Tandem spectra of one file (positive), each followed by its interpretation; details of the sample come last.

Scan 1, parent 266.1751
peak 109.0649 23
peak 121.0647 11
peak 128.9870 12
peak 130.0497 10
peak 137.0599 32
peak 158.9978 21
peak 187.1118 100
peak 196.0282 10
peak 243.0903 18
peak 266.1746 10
Composition C15H24NO3+; not identified further. Energy setting: 30.
Fragment ions: m/z 266.1746 C15H24NO3+ precursor; m/z 187.1118 C13H15O+ (C2H9NO2 lost); m/z 137.0599 C8H9O2+; m/z 130.0497 C5H8NO3+; m/z 121.0647 C8H9O+; m/z 109.0649 C7H9O+

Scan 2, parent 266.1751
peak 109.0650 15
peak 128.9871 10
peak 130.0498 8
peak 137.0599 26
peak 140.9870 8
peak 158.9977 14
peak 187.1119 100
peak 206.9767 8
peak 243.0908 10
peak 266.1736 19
Composition C15H24NO3+; not identified further. Energy setting: 25.
Fragment ions: m/z 266.1736 C15H24NO3+ precursor; m/z 187.1119 C13H15O+ (C2H9NO2 lost); m/z 137.0599 C8H9O2+; m/z 130.0498 C5H8NO3+; m/z 109.0650 C7H9O+

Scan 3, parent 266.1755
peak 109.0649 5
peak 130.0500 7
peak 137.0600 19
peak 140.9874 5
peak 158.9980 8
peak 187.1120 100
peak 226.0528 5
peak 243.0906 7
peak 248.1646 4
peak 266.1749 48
Composition C15H24NO3+; not identified further. Energy setting: 20.
Fragment ions: m/z 266.1749 C15H24NO3+ precursor; m/z 248.1646 C15H22NO2+ (H2O lost); m/z 187.1120 C13H15O+ (C2H9NO2 lost); m/z 137.0600 C8H9O2+; m/z 130.0500 C5H8NO3+; m/z 109.0649 C7H9O+

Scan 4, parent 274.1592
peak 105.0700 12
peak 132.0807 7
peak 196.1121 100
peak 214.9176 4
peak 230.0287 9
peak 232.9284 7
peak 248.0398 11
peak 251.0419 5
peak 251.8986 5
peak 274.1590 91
Likely formula C20H19N ([M+H]+, ion C20H20N+). Energy setting: 20.
Candidates for C20H19N [M+H]+, with the chance of each: N-phenyl-2-(1-phenylethyl)aniline, CC(c1ccccc1)c1ccccc1Nc1ccccc1 40%; CC(c1ccccc1)c1cccc(-c2ccccc2)c1N (in silico) 7%; something else 53%
Fragment ions: m/z 274.1590 C20H20N+ precursor; m/z 196.1121 C14H14N+ (C6H6 lost); m/z 132.0807 C9H10N+; m/z 105.0700 C8H9+

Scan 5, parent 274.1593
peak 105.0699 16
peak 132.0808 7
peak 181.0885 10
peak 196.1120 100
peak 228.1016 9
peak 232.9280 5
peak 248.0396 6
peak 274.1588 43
Likely formula C20H19N ([M+H]+, ion C20H20N+). Energy setting: 25.
Candidates for C20H19N [M+H]+, with the chance of each: N-phenyl-2-(1-phenylethyl)aniline, CC(c1ccccc1)c1ccccc1Nc1ccccc1 43%; CC(c1ccccc1)c1cccc(-c2ccccc2)c1N (in silico) 8%; something else 49%
Fragment ions: m/z 274.1588 C20H20N+ precursor; m/z 196.1120 C14H14N+ (C6H6 lost); m/z 132.0808 C9H10N+; m/z 105.0699 C8H9+

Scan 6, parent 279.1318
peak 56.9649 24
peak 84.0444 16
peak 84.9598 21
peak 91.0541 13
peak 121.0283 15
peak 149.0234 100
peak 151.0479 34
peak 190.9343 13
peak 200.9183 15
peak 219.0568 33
Likely formula C12H20N2O4 ([M+Na]+, ion C12H20N2NaO4+). Likely class: Carboxylic acids and derivatives. Energy setting: 50.
Fragment ions: m/z 151.0479 C5H8N2NaO2+; m/z 149.0234 C8H5O3+; m/z 121.0283 C7H5O2+; m/z 91.0541 C7H7+; m/z 84.0444 C4H6NO+

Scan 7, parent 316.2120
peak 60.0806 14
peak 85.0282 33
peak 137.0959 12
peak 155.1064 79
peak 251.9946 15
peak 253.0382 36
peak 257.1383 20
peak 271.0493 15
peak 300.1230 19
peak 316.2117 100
CAR 9:1;O, C16H29NO5, [M+H]+; acylcarnitine by its class-specific fragments. Energy setting: 25.
Fragment ions: m/z 316.2117 C16H30NO5+ precursor; m/z 257.1383 C13H21O5+ (C3H9N lost); m/z 155.1064 C9H15O2+; m/z 137.0959 C9H13O+; m/z 85.0282 C4H5O2+; m/z 60.0806 C3H10N+

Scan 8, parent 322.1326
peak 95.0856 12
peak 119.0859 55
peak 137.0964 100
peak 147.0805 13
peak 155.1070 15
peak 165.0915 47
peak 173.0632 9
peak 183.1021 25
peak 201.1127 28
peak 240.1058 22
Likely formula C13H23NO6S ([M+H]+, ion C13H24NO6S+). Energy setting: 30.
Candidates for C13H23NO6S [M+H]+, with the chance of each: NC(CSC(CCCCCCC(=O)O)CC(=O)O)C(=O)O (in silico) 13%; something else 87%
Fragment ions: m/z 240.1058 C12H18NO2S+ (CH6O4 lost); m/z 201.1127 C10H17O4+; m/z 183.1021 C10H15O3+; m/z 173.0632 C8H13O2S+; m/z 165.0915 C10H13O2+; m/z 155.1070 C9H15O2+; m/z 147.0805 C10H11O+; m/z 137.0964 C9H13O+; m/z 119.0859 C9H11+; m/z 95.0856 C7H11+

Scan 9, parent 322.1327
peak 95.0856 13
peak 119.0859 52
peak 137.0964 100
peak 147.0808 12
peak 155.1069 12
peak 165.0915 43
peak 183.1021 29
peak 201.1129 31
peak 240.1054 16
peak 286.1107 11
Likely formula C13H23NO6S ([M+H]+, ion C13H24NO6S+). Likely class: Carboxylic acids and derivatives. Energy setting: 30.
Candidates for C13H23NO6S [M+H]+, with the chance of each: NC(CSC(CCCCCCC(=O)O)CC(=O)O)C(=O)O (in silico) 13%; something else 87%
Fragment ions: m/z 286.1107 C13H20NO4S+ (2 H2O lost); m/z 240.1054 C12H18NO2S+ (CH6O4 lost); m/z 201.1129 C10H17O4+; m/z 183.1021 C10H15O3+; m/z 165.0915 C10H13O2+; m/z 155.1069 C9H15O2+; m/z 147.0808 C10H11O+; m/z 137.0964 C9H13O+; m/z 119.0859 C9H11+; m/z 95.0856 C7H11+

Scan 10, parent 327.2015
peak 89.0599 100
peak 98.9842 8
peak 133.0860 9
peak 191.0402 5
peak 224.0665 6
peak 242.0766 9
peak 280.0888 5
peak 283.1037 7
[M+H]+ of C14H30O8: heptaethylene glycol, OCCOCCOCCOCCOCCOCCOCCO. Energy setting: 40.
Candidates for C14H30O8 [M+H]+, with the chance of each: heptaethylene glycol, OCCOCCOCCOCCOCCOCCOCCO 95%; something else 5%
Fragment ions: m/z 133.0860 C6H13O3+; m/z 89.0599 C4H9O2+

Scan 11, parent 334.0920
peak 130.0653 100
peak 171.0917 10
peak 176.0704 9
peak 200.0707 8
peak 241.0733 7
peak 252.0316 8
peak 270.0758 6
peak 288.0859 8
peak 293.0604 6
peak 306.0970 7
Composition C16H16NO7+; not identified further. Energy setting: 20.
Fragment ions: m/z 306.0970 C15H16NO6+ (CO lost); m/z 270.0758 C15H12NO4+ (CH2O2 + H2O lost); m/z 200.0707 C12H10NO2+; m/z 176.0704 C10H10NO2+; m/z 130.0653 C9H8N+

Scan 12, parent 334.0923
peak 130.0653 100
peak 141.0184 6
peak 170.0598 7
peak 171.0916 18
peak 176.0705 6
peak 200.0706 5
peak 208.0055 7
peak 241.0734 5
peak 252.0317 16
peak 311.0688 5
Composition C16H16NO7+; not identified further. Energy setting: 25.
Candidates for C16H17NO8 [M+H-H2O]+, with the chance of each: Indolylacetylglucuronide, O=C(Cc1c[nH]c2ccccc12)OC1OC(C(=O)O)C(O)C(O)C1O 10%; something else 90%
Fragment ions: m/z 200.0706 C12H10NO2+; m/z 176.0705 C10H10NO2+; m/z 170.0598 C11H8NO+; m/z 141.0184 C6H5O4+; m/z 130.0653 C9H8N+

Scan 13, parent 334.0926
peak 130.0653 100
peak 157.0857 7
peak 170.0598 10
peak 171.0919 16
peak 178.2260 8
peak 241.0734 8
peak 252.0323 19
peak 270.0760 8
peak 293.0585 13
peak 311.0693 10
Composition C16H16NO7+; not identified further. Energy setting: 20.
Fragment ions: m/z 270.0760 C15H12NO4+ (CH2O2 + H2O lost); m/z 170.0598 C11H8NO+; m/z 130.0653 C9H8N+

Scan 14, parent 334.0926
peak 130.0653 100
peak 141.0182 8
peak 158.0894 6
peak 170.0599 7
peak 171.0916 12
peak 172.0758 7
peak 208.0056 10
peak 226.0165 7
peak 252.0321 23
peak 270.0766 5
Composition C16H16NO7+; not identified further. Energy setting: 30.
Candidates for C16H17NO8 [M+H-H2O]+, with the chance of each: Indolylacetylglucuronide, O=C(Cc1c[nH]c2ccccc12)OC1OC(C(=O)O)C(O)C(O)C1O 10%; something else 90%
Fragment ions: m/z 270.0766 C15H12NO4+ (CH2O2 + H2O lost); m/z 172.0758 C11H10NO+; m/z 170.0599 C11H8NO+; m/z 141.0182 C6H5O4+; m/z 130.0653 C9H8N+

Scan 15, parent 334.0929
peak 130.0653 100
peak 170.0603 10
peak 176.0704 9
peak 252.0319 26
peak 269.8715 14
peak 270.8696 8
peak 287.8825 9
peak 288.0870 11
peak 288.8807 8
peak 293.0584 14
Composition C16H16NO7+; not identified further. Energy setting: 20.
Fragment ions: m/z 288.0870 C15H14NO5+ (CH2O2 lost); m/z 176.0704 C10H10NO2+; m/z 170.0603 C11H8NO+; m/z 130.0653 C9H8N+

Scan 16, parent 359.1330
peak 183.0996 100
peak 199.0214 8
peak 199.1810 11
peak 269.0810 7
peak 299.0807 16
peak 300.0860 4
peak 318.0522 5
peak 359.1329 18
Likely formula C14H24O9 ([M+Na]+, ion C14H24NaO9+). Energy setting: 20.
Fragment ions: m/z 359.1329 C14H24NaO9+ precursor; m/z 199.0214 C6H8NaO6+; m/z 183.0996 C8H16NaO3+

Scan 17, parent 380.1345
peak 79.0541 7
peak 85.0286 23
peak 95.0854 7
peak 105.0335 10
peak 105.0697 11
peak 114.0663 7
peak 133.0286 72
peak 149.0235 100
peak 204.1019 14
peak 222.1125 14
Composition C18H22NO8+; not identified further. Energy setting: 60.
Fragment ions: m/z 222.1125 C12H16NO3+; m/z 204.1019 C12H14NO2+; m/z 149.0235 C8H5O3+; m/z 133.0286 C8H5O2+; m/z 105.0697 C8H9+; m/z 105.0335 C7H5O+; m/z 95.0854 C7H11+; m/z 85.0286 C4H5O2+; m/z 79.0541 C6H7+

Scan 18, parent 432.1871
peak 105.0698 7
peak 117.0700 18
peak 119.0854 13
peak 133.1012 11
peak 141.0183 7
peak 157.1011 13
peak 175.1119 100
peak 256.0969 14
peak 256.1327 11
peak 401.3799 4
Likely formula C19H26O10 ([M+NH4]+, ion C19H30NO10+). Energy setting: 50.
Fragment ions: m/z 256.1327 C16H18NO2+; m/z 175.1119 C12H15O+; m/z 157.1011 C12H13+; m/z 141.0183 C6H5O4+; m/z 133.1012 C10H13+; m/z 119.0854 C9H11+; m/z 117.0700 C9H9+; m/z 105.0698 C8H9+

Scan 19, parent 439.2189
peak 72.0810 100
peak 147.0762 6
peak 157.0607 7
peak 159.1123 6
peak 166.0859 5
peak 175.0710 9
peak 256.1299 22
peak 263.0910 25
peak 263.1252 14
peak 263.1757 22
Likely formula C20H30N4O7 ([M+H]+, ion C20H31N4O7+). Likely class: Polypeptides. Energy setting: 30.
Candidates for C20H30N4O7 [M+H]+, with the chance of each: CC(C)C(NC(=O)C(CO)NC(=O)C(N)CO)C(=O)NC(Cc1ccccc1)C(=O)O (in silico) 17%; something else 83%
Fragment ions: m/z 263.1757 C15H23N2O2+; m/z 263.0910 C14H15O5+; m/z 256.1299 C11H18N3O4+; m/z 175.0710 C6H11N2O4+; m/z 166.0859 C9H12NO2+; m/z 159.1123 C7H15N2O2+; m/z 157.0607 C6H9N2O3+; m/z 147.0762 C5H11N2O3+; m/z 72.0810 C4H10N+

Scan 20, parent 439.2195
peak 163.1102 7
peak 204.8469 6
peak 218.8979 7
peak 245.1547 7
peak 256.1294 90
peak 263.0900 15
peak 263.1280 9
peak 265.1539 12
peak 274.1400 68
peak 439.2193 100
Likely formula C20H30N4O7 ([M+H]+, ion C20H31N4O7+). Energy setting: 10.
Fragment ions: m/z 439.2193 C20H31N4O7+ precursor; m/z 274.1400 C11H20N3O5+; m/z 263.1280 C15H19O4+; m/z 263.0900 C12H13N3O4+•; m/z 256.1294 C11H18N3O4+; m/z 245.1547 C16H21O2+

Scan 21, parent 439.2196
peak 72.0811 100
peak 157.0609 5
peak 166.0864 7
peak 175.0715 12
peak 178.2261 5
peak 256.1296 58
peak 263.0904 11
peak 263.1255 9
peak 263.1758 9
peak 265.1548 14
Likely formula C20H30N4O7 ([M+H]+, ion C20H31N4O7+). Likely class: Polypeptides. Energy setting: 25.
Candidates for C20H30N4O7 [M+H]+, with the chance of each: CC(C)C(NC(=O)C(CO)NC(=O)C(N)CO)C(=O)NC(Cc1ccccc1)C(=O)O (in silico) 17%; something else 83%
Fragment ions: m/z 265.1548 C14H21N2O3+; m/z 263.1758 C15H23N2O2+; m/z 263.0904 C12H13N3O4+•; m/z 256.1296 C11H18N3O4+; m/z 175.0715 C6H11N2O4+; m/z 166.0864 C9H12NO2+; m/z 157.0609 C6H9N2O3+; m/z 72.0811 C4H10N+

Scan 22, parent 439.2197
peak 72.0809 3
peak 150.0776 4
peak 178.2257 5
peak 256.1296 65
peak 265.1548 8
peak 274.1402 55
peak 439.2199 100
Likely formula C20H30N4O7 ([M+H]+, ion C20H31N4O7+). Energy setting: 10.
Candidates for C20H30N4O7 [M+H]+, with the chance of each: CC(C)C(NC(=O)C(CO)NC(=O)C(N)CO)C(=O)NC(Cc1ccccc1)C(=O)O (in silico) 18%; CC(C)C(N)C(=O)NC(CO)C(=O)NC(CO)C(=O)NC(Cc1ccccc1)C(=O)O (in silico) 3%; something else 79%
Fragment ions: m/z 439.2199 C20H31N4O7+ precursor; m/z 274.1402 C11H20N3O5+; m/z 265.1548 C14H21N2O3+; m/z 256.1296 C11H18N3O4+; m/z 72.0809 C4H10N+

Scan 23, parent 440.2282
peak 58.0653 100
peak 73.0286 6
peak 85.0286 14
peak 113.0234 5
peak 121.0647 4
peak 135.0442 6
Composition C22H34NO8+; not identified further. Energy setting: 60.
Candidates, with the chance of each: CN(C)CC(c1ccc(OC2OC(C(=O)O)C(O)C(O)C2O)cc1)C1(O)CCCCC1 as [M+H]+ 27%; COc1cccc(C2(O)CCCCC2C[N+](C)(C)C2OC(C(=O)O)C(O)C(O)C2O)c1 as [M]+ 5%; COc1cccc(C2(OC3OC(C(=O)O)C(O)C(O)C3O)CCCCC2CN(C)C)c1 as [M+H]+ (in silico) 5%; something else 63%
Fragment ions: m/z 135.0442 C8H7O2+; m/z 121.0647 C8H9O+; m/z 113.0234 C5H5O3+; m/z 85.0286 C4H5O2+; m/z 73.0286 C3H5O2+; m/z 58.0653 C3H8N+

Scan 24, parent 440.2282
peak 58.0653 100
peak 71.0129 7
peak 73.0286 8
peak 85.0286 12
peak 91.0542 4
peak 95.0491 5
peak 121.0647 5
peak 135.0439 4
Composition C22H34NO8+; not identified further. Energy setting: 80.
Candidates, with the chance of each: CN(C)CC(c1ccc(OC2OC(C(=O)O)C(O)C(O)C2O)cc1)C1(O)CCCCC1 as [M+H]+ 27%; COc1cccc(C2(O)CCCCC2C[N+](C)(C)C2OC(C(=O)O)C(O)C(O)C2O)c1 as [M]+ 5%; COc1cccc(C2(OC3OC(C(=O)O)C(O)C(O)C3O)CCCCC2CN(C)C)c1 as [M+H]+ (in silico) 5%; something else 63%
Fragment ions: m/z 135.0439 C8H7O2+; m/z 121.0647 C8H9O+; m/z 95.0491 C6H7O+; m/z 91.0542 C7H7+; m/z 85.0286 C4H5O2+; m/z 73.0286 C3H5O2+; m/z 71.0129 C3H3O2+; m/z 58.0653 C3H8N+

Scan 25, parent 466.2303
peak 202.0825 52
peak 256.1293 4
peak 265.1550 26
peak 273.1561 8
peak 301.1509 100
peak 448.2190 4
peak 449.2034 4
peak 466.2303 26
Likely formula C21H31N5O7 ([M+H]+, ion C21H32N5O7+). Likely class: Polypeptides. Energy setting: 15.
Fragment ions: m/z 466.2303 C21H32N5O7+ precursor; m/z 449.2034 C21H29N4O7+ (NH3 lost); m/z 448.2190 C21H30N5O6+ (H2O lost); m/z 301.1509 C12H21N4O5+; m/z 273.1561 C11H21N4O4+; m/z 265.1550 C14H21N2O3+; m/z 256.1293 C11H18N3O4+; m/z 202.0825 C7H12N3O4+

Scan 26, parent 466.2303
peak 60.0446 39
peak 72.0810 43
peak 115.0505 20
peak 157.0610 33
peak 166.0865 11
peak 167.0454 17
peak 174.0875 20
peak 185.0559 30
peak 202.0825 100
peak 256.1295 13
Composition C21H32N5O7+; not identified further. Likely class: Polypeptides. Energy setting: 40.
Fragment ions: m/z 256.1295 C11H18N3O4+; m/z 202.0825 C7H12N3O4+; m/z 185.0559 C7H9N2O4+; m/z 174.0875 C6H12N3O3+; m/z 167.0454 C7H7N2O3+; m/z 166.0865 C9H12NO2+; m/z 157.0610 C6H9N2O3+; m/z 115.0505 C4H7N2O2+; m/z 72.0810 C4H10N+; m/z 60.0446 C2H6NO+

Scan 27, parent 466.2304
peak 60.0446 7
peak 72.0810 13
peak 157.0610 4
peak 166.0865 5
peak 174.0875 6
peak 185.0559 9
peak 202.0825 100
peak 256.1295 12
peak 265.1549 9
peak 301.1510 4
Likely formula C21H31N5O7 ([M+H]+, ion C21H32N5O7+). Likely class: Polypeptides. Energy setting: 30.
Candidates for C21H31N5O7 [M+H]+, with the chance of each: CC(C)C(NC(=O)C(CC(N)=O)NC(=O)C(N)CO)C(=O)NC(Cc1ccccc1)C(=O)O (in silico) 22%; something else 78%
Fragment ions: m/z 301.1510 C12H21N4O5+; m/z 265.1549 C14H21N2O3+; m/z 256.1295 C11H18N3O4+; m/z 202.0825 C7H12N3O4+; m/z 185.0559 C7H9N2O4+; m/z 174.0875 C6H12N3O3+; m/z 166.0865 C9H12NO2+; m/z 157.0610 C6H9N2O3+; m/z 72.0810 C4H10N+; m/z 60.0446 C2H6NO+

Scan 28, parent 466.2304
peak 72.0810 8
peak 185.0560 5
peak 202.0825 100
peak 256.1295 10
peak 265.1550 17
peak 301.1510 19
Likely formula C21H31N5O7 ([M+H]+, ion C21H32N5O7+). Likely class: Polypeptides. Energy setting: 25.
Candidates for C21H31N5O7 [M+H]+, with the chance of each: CC(C)C(NC(=O)C(CC(N)=O)NC(=O)C(N)CO)C(=O)NC(Cc1ccccc1)C(=O)O (in silico) 22%; something else 78%
Fragment ions: m/z 301.1510 C12H21N4O5+; m/z 265.1550 C14H21N2O3+; m/z 256.1295 C11H18N3O4+; m/z 202.0825 C7H12N3O4+; m/z 185.0560 C7H9N2O4+; m/z 72.0810 C4H10N+

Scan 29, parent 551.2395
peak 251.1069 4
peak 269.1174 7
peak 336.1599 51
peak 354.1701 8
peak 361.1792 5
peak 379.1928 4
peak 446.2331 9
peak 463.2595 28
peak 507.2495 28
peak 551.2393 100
C30H35N2O8+ fits the precursor and fragments; [M+H]+ of C30H34N2O8. Structure not assigned. Energy setting: 20.
Fragment ions: m/z 551.2393 C30H35N2O8+ precursor; m/z 507.2495 C29H35N2O6+ (CO2 lost); m/z 463.2595 C28H35N2O4+ (C2O4 lost); m/z 446.2331 C28H32NO4+; m/z 354.1701 C21H24NO4+; m/z 336.1599 C21H22NO3+; m/z 269.1174 C17H17O3+; m/z 251.1069 C17H15O2+

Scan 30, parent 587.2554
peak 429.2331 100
Ion C24H43O16+; neutral C24H42O16, RDBE 4; structure open. Energy setting: 10.
Fragment ions: m/z 429.2331 C18H37O11+

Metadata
Organism listed for the study: Homo sapiens
Project: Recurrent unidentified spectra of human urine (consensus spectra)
